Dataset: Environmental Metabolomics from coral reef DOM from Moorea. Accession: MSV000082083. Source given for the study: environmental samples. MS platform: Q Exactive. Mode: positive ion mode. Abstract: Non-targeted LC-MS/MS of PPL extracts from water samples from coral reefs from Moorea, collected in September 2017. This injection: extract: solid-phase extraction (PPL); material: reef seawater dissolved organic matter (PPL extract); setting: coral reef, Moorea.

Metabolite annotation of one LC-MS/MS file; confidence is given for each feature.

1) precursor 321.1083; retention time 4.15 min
144.0657:18[C6H10NO3+ loss of C9H7NO3] 257.0928:15[C14H13N2O3+ loss of CH2O2 + H2O] 260.0920:11[C14H14NO4+ loss of CH3NO2] 261.0877:26[C13H13N2O4+ loss of C2H4O2] 275.1029:18[C14H15N2O4+ loss of CH2O2] 289.1179:11 303.0137:14 303.0966:14 303.1324:14 321.1081:100[C15H17N2O6+ precursor]
Call: The ion is C15H17N2O6+. Estimated probability 0.98.

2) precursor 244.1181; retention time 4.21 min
113.0234:20[C5H5O3+ loss of C6H13NO2] 115.0391:23[C5H7O3+ loss of C6H11NO2] 115.0755:20[C6H11O2+ loss of C5H7NO3] 124.0759:10[C7H10NO+ loss of C4H8O4] 130.0864:12[C6H12NO2+ loss of C5H6O3] 166.0860:9[C9H12NO2+ loss of C2H6O3] 180.0657:12[C9H10NO3+ loss of C2H8O2] 184.0970:16[C9H14NO3+ loss of C2H4O2] 212.0920:100[C10H14NO4+ loss of CH4O] 244.1170:10[C11H18NO5+ precursor]
Call: C11H18NO5+; most likely C11H17NO5 as [M+H]+. No structure assigned. Likely class: Carboxylic acids and derivatives. Estimated probability 0.73.
Chance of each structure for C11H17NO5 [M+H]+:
  methyl 1-(4-methoxy-4-oxobutanoyl)pyrrolidine-2-carboxylate, COC(=O)CCC(=O)N1CCCC1C(=O)OC: 0.26
  something else: 0.74

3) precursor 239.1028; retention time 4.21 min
133.0759:3[C8H9N2+ loss of C3H6O4] 147.0554:2[C8H7N2O+ loss of C3H8O3] 161.0711:25[C9H9N2O+ loss of C2H6O3] 179.0821:6[C9H11N2O2+ loss of C2H4O2] 180.0893:4[C9H12N2O2+•] 189.0663:4[C10H9N2O2+ loss of CH6O2] 193.0980:5[C10H13N2O2+ loss of CH2O2] 207.0770:11[C10H11N2O3+ loss of CH4O] 221.0928:11[C11H13N2O3+ loss of H2O] 239.1030:100[C11H15N2O4+ precursor]
Call: C11H15N2O4+; most likely C11H14N2O4 as [M+H]+. No structure assigned. Estimated probability 0.98.
Chance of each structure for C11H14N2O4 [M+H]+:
  3-[5-(3-methoxy-3-oxopropyl)pyrazin-2-yl]propanoic acid, COC(=O)CCc1cnc(CCC(=O)O)cn1: 0.17
  something else: 0.83

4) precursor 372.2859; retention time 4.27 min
89.0598:12 96.0808:6[C6H10N+] 114.0914:31[C6H12NO+] 133.0860:11 146.1176:12[C7H16NO2+] 227.1756:9[C12H23N2O2+ loss of C7H15NO2] 242.1752:36[C13H24NO3+ loss of C6H14N2O] 259.2017:25[C13H27N2O3+ loss of C6H11NO] 355.2609:13 372.2862:100[C19H38N3O4+ precursor]
Call: C19H38N3O4+; most likely C19H37N3O4 as [M+H]+. No structure assigned. Estimated probability 0.98.
Chance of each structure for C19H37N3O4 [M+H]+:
  COC(=O)CCCCCNC(=O)CCCCCNC(=O)CCCCCN (in silico): 0.16
  something else: 0.84

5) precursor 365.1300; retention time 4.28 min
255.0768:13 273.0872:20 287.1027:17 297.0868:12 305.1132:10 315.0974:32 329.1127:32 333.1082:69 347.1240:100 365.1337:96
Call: Unknown.

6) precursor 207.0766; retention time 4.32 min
91.0543:4 93.0699:4[C7H9+ loss of C3H2N2O3] 108.0808:6[C7H10N+ loss of C3HNO3] 119.0856:5[C9H11+ loss of CN2O3] 133.1012:5 136.0757:6[C8H10NO+ loss of C2HNO2] 147.0804:5 161.0962:4 164.0707:100[C9H10NO2+ loss of HNCO] 207.0775:60[C10H11N2O3+ precursor]
Call: Ion formula probably C10H11N2O3+. Possibly formed in the source. Estimated probability 0.81.

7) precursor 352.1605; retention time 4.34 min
83.0493:16[C5H7O+] 111.0441:28[C6H7O2+] 117.0547:100[C5H9O3+] 199.0600:3 274.1065:4 275.1123:6[C12H19O7+ loss of C2H7NO2] 320.1100:7 334.1304:4 335.1321:12
Call: C14H26NO9+; most likely C14H22O9 as [M+NH4]+. No structure assigned. Estimated probability 0.98.

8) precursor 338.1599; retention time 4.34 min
196.0582:3 217.1091:5 218.1180:8[C13H16NO2+ loss of C4H8O4] 228.1021:9[C14H14NO2+ loss of C3H10O4] 246.1127:100[C14H16NO3+ loss of C3H8O3] 274.1074:93[C15H16NO4+ loss of C2H8O2] 288.1237:3 306.1331:13[C16H20NO5+ loss of CH4O] 320.1485:11[C17H22NO5+ loss of H2O] 338.1595:36[C17H24NO6+ precursor]
Call: The ion is C17H24NO6+. Estimated probability 1.00.

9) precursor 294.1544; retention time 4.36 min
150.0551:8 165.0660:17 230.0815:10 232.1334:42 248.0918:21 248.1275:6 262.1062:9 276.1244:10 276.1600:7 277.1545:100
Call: Unassigned.

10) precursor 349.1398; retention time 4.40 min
243.1143:22 245.0929:11[C13H13N2O3+ loss of C4H8O3] 257.0930:15[C14H13N2O3+ loss of C3H8O3] 271.1079:100[C15H15N2O3+ loss of C2H6O3] 281.0921:13[C16H13N2O3+ loss of CH8O3] 287.1026:15[C15H15N2O4+ loss of C2H6O2] 299.1024:71[C16H15N2O4+ loss of CH6O2] 317.1126:13[C16H17N2O5+ loss of CH4O] 331.1242:17 349.1363:20[C17H21N2O6+ precursor]
Call: C17H21N2O6+; most likely C17H20N2O6 as [M+H]+. No structure assigned. Estimated probability 0.94.

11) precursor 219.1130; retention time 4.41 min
130.0654:4 132.0809:12[C9H10N+ loss of C3H5NO2] 146.0602:11[C9H8NO+ loss of C3H7NO] 147.0680:15[C9H9NO+•] 156.1104:4 159.0919:77[C10H11N2+ loss of C2H4O2] 160.0759:12[C10H10NO+ loss of C2H5NO] 170.0603:5[C11H8NO+ loss of CH7NO] 187.0868:100[C11H11N2O+ loss of CH4O] 219.1143:22[C12H15N2O2+ precursor]
Call: C12H15N2O2+; most likely C12H14N2O2 as [M+H]+. No structure assigned. Estimated probability 0.86.

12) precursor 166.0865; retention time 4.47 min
83.0494:100[C5H7O+ loss of C4H5NO] 95.0492:11[C6H7O+ loss of C3H5NO] 95.0856:11[C7H11+ loss of C2HNO2] 106.0732:13 110.0602:9[C6H8NO+ loss of C3H4O] 120.0807:10[C8H10N+ loss of CH2O2] 124.0756:6[C7H10NO+ loss of C2H2O] 138.0551:96[C7H8NO2+ loss of C2H4] 138.0915:81[C8H12NO+ loss of CO] 166.0863:74[C9H12NO2+ precursor]
Call: The ion is C9H12NO2+. Estimated probability 0.98.
